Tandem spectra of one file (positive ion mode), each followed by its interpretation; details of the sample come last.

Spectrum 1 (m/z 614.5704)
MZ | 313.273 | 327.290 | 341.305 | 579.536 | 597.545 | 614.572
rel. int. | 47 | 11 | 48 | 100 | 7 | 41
ann | C19H37O3+ | C20H39O3+ | C21H41O3+ | C37H71O4+ | C37H73O5+ | C37H76NO5+ (precursor)
Level 3: DG 16:0_18:0 | C37H72O5 | [M+NH4]+. It comes off at 501 s.

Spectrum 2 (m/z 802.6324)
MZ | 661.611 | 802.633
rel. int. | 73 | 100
ann | C43H81O4+ | C45H89NO8P+ (precursor)
PE 40:1, C45H88NO8P, [M+H]+; phosphatidylethanolamine by its class-specific fragments. Only the total of carbons and double bonds is known. It comes off at 512 s.

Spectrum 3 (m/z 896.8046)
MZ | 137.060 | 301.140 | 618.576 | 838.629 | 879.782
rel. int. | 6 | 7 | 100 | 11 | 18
Unknown. It comes off at 490 s.

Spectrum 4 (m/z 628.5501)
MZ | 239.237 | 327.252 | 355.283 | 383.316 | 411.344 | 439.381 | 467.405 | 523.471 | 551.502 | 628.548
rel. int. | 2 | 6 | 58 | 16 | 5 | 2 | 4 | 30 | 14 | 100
ann | C16H31O+ | C19H35O4+ | C21H39O4+ | C23H43O4+ | - | - | - | C33H63O4+ | C35H67O4+ | C37H74NO6+ (precursor)
triacylglycerol; TG 34:0; C37H70O6; [M+NH4]+. It comes off at 502 s.

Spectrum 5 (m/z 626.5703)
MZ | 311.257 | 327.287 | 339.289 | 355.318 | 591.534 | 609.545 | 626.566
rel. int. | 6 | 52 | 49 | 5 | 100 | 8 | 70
ann | C19H35O3+ | C20H39O3+ | C21H39O3+ | - | C38H71O4+ | C38H73O5+ | C38H76NO5+ (precursor)
Level 3: DG 17:0_18:1 | C38H72O5 | [M+NH4]+. It comes off at 489 s.

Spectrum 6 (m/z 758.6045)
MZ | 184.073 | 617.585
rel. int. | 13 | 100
ann | C5H15NO4P+ | C41H77O3+
Composition C43H85NO7P+; not identified further. Likely class: Glycerophospholipids. It comes off at 482 s.

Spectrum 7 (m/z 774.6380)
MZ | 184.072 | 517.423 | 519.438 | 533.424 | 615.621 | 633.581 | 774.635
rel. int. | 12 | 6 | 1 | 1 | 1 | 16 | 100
ann | C9H12O4+• | - | - | - | - | C41H77O4+ | C44H89NO7P+ (precursor)
[M+H]+ of PC O-36:1, C44H88NO7P (rule-based lipid annotation). It comes off at 500 s.

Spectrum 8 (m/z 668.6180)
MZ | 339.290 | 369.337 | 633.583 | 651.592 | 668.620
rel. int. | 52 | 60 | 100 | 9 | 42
ann | C21H39O3+ | C23H45O3+ | C41H77O4+ | C41H79O5+ | C41H82NO5+ (precursor)
diacylglycerol; DG 18:1_20:0; C41H78O5; [M+NH4]+. It comes off at 532 s.

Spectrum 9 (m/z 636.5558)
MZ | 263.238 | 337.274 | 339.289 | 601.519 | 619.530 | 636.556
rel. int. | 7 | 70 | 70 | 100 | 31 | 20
ann | C18H31O+ | C21H37O3+ | C21H39O3+ | C39H69O4+ | C39H71O5+ | C39H74NO5+ (precursor)
Fragments are those of a diacylglycerol. Mass fits DG 18:1_18:2, C39H70O5, as [M+NH4]+. It comes off at 459 s.

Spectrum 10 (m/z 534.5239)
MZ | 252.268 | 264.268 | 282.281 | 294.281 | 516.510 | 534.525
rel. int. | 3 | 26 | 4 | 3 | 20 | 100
ann | C17H34N+ | C18H34N+ | - | C19H36NO+ | - | C35H68NO2+ (precursor)
Head-group and chain ions give ceramide: Cer 18:1;O2/17:0, C35H69NO3, [M+H-H2O]+. It comes off at 511 s.

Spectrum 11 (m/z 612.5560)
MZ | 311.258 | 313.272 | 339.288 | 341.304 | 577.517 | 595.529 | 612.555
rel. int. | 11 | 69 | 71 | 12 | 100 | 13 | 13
ann | C19H35O3+ | C19H37O3+ | C21H39O3+ | C21H41O3+ | C37H69O4+ | C37H71O5+ | C37H74NO5+ (precursor)
Level 3: DG 16:0_18:1 | C37H70O5 | [M+NH4]+. It comes off at 477 s.

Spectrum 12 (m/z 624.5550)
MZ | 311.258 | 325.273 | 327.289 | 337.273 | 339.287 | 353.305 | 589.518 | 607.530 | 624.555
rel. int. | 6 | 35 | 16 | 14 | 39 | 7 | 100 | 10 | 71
ann | C19H35O3+ | C20H37O3+ | C20H39O3+ | C21H37O3+ | - | C22H41O3+ | C38H69O4+ | C38H71O5+ | C38H74NO5+ (precursor)
diacylglycerol; DG 35:2; C38H70O5; [M+NH4]+. It comes off at 470 s.

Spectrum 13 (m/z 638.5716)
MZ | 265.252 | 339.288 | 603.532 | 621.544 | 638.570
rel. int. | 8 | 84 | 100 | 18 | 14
ann | C18H33O+ | C21H39O3+ | C39H71O4+ | C39H73O5+ | C39H76NO5+ (precursor)
Fragments are those of a diacylglycerol. Mass fits DG 18:1_18:1, C39H72O5, as [M+NH4]+. It comes off at 481 s.

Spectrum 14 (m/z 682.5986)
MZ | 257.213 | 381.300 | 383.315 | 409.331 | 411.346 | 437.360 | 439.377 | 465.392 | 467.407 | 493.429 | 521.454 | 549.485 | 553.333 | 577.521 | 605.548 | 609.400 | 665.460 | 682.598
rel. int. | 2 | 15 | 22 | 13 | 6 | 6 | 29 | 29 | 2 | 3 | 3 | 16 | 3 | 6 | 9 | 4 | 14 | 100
ann | - | C23H41O4+ | C23H43O4+ | C25H45O4+ | C25H47O4+ | C27H49O4+ | C27H51O4+ | C29H53O4+ | C29H55O4+ | - | C33H61O4+ | C35H65O4+ | - | C37H69O4+ | C39H73O4+ | - | - | C41H80NO6+ (precursor)
Level 3: TG 38:1 | C41H76O6 | [M+NH4]+. It comes off at 527 s.

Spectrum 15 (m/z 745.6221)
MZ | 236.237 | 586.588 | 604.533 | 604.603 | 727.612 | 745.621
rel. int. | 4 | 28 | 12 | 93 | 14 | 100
ann | C16H30N+ | - | - | C40H78NO2+ | C42H84N2O5P+ | C42H86N2O6P+ (precursor)
Ion C42H86N2O6P+, likely [M+H]+ of C42H85N2O6P; structure open. Likely class: Organic phosphoric acids and derivatives. It comes off at 474 s.

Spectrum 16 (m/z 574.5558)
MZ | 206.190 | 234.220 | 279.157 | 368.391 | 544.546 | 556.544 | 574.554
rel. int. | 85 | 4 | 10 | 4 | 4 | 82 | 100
ann | C14H24N+ | C16H28N+ | - | - | C37H70NO+ | C38H70NO+ | C38H72NO2+ (precursor)
Composition C38H72NO2+; not identified further. It comes off at 471 s.

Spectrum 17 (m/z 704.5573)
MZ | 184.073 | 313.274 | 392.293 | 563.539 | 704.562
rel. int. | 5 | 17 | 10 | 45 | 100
ann | C5H15NO4P+ | C19H37O3+ | C20H43NO4P+ | C37H71O3+ | C39H79NO7P+ (precursor)
Composition C39H79NO7P+; not identified further. Likely class: Glycerophospholipids. It comes off at 465 s.

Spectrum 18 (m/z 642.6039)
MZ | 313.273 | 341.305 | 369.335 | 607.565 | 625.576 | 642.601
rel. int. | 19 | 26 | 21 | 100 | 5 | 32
ann | C19H37O3+ | C21H41O3+ | C23H45O3+ | C39H75O4+ | C39H77O5+ | C39H80NO5+ (precursor)
diacylglycerol; DG 36:0; C39H76O5; [M+NH4]+. It comes off at 529 s.

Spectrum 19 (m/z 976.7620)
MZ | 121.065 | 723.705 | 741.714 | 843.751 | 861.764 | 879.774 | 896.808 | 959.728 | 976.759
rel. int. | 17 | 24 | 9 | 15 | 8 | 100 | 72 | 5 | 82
No confident match or formula. It comes off at 460 s.

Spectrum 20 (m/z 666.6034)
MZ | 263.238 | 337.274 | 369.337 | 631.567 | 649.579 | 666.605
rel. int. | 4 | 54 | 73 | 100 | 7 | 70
ann | C18H31O+ | C21H37O3+ | C23H45O3+ | C41H75O4+ | C41H77O5+ | C41H80NO5+ (precursor)
[M+NH4]+ of DG 18:2_20:0, C41H76O5 (rule-based lipid annotation). It comes off at 515 s.

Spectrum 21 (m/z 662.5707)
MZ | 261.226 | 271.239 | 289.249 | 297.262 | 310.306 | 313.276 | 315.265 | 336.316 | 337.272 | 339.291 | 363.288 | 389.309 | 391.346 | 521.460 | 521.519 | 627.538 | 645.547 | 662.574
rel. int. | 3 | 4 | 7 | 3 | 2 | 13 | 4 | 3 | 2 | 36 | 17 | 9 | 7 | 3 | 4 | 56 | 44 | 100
ann | - | - | - | - | - | - | - | - | C21H37O3+ | - | C23H39O3+ | - | C25H45NO2+• | - | - | C41H71O4+ | C41H73O5+ | C41H76NO5+ (precursor)
Composition C41H76NO5+; not identified further. Likely class: Glycerolipids. It comes off at 474 s.

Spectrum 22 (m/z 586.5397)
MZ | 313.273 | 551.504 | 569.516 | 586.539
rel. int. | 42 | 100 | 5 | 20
ann | C19H37O3+ | C35H67O4+ | C35H69O5+ | C35H72NO5+ (precursor)
Ion C35H72NO5+, likely [M+NH4]+ of C35H68O5; structure open. Likely class: Glycerolipids. It comes off at 476 s.

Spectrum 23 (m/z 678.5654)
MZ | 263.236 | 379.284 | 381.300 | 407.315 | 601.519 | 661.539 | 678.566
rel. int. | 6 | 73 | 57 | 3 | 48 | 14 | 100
ann | C18H31O+ | C23H39O4+ | C23H41O4+ | C25H43O4+ | C39H69O4+ | C41H73O6+ | C41H76NO6+ (precursor)
Tentative composition C41H76NO6+. It comes off at 487 s.

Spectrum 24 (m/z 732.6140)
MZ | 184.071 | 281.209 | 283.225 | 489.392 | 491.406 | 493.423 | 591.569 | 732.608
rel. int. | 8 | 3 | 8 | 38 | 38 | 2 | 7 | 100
ann | - | - | C17H31O3+ | C31H53O4+ | - | C31H57O4+ | C39H75O3+ | C45H82NO6+ (precursor)
Lipid: TG 42:4 (C45H78O6, [M+NH4]+). It comes off at 530 s.

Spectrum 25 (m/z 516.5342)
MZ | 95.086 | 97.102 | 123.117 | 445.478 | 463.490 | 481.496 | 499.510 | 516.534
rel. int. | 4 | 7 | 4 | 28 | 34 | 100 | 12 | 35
ann | C7H11+ | C7H13+ | C9H15+ | C32H61+ | C32H63O+ | C32H65O2+ | C32H67O3+ | C32H70NO3+ (precursor)
Ion C32H70NO3+, likely [M+NH4]+ of C32H66O3; structure open. It comes off at 479 s.

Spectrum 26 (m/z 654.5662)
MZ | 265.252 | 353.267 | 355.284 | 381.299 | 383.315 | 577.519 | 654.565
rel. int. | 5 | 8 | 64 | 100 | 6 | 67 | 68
ann | C18H33O+ | C21H37O4+ | C21H39O4+ | C23H41O4+ | C23H43O4+ | C37H69O4+ | C39H76NO6+ (precursor)
Ion C39H76NO6+, likely [M+NH4]+ of C39H72O6; structure open. Likely class: Glycerolipids. It comes off at 502 s.

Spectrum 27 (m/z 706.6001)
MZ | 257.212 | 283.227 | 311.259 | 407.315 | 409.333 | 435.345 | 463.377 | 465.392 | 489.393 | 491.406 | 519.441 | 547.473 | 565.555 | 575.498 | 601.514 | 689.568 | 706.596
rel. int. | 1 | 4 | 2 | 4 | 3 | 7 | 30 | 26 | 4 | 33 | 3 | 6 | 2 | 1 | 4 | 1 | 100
ann | C15H29O3+ | C17H31O3+ | C19H35O3+ | C25H43O4+ | C25H45O4+ | C27H47O4+ | C29H51O4+ | C29H53O4+ | C31H53O4+ | - | C33H59O4+ | C35H63O4+ | C37H73O3+ | - | - | C43H77O6+ | C43H80NO6+ (precursor)
Level 3: TG 40:3 | C43H76O6 | [M+NH4]+. It comes off at 517 s.

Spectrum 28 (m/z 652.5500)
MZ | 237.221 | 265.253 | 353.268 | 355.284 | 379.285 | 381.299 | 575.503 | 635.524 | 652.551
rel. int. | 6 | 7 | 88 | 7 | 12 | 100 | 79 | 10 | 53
ann | C16H29O+ | C18H33O+ | C21H37O4+ | C21H39O4+ | C23H39O4+ | C23H41O4+ | C37H67O4+ | C39H71O6+ | C39H74NO6+ (precursor)
Ion C39H74NO6+, likely [M+NH4]+ of C39H70O6; structure open. Likely class: Glycerolipids. It comes off at 480 s.

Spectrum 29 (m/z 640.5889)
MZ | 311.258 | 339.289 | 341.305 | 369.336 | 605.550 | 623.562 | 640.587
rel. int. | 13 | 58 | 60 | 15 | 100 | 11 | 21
ann | C19H35O3+ | C21H39O3+ | C21H41O3+ | C23H45O3+ | C39H73O4+ | C39H75O5+ | C39H78NO5+ (precursor)
DG 18:0_18:1, C39H74O5, [M+NH4]+; diacylglycerol by its class-specific fragments. It comes off at 507 s.

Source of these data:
Study design: Aedes albopictus were reared under short-day (diapause-inducing) or long-day (diapause-averting) photoperiod. Eggs were snap-frozen 11 days after oviposition. The study compares metabolomic and lipidomic profiles of diapausing and non-diapausing eggs.
Run type: pooled QC
Method: QTOF positive mode
Project: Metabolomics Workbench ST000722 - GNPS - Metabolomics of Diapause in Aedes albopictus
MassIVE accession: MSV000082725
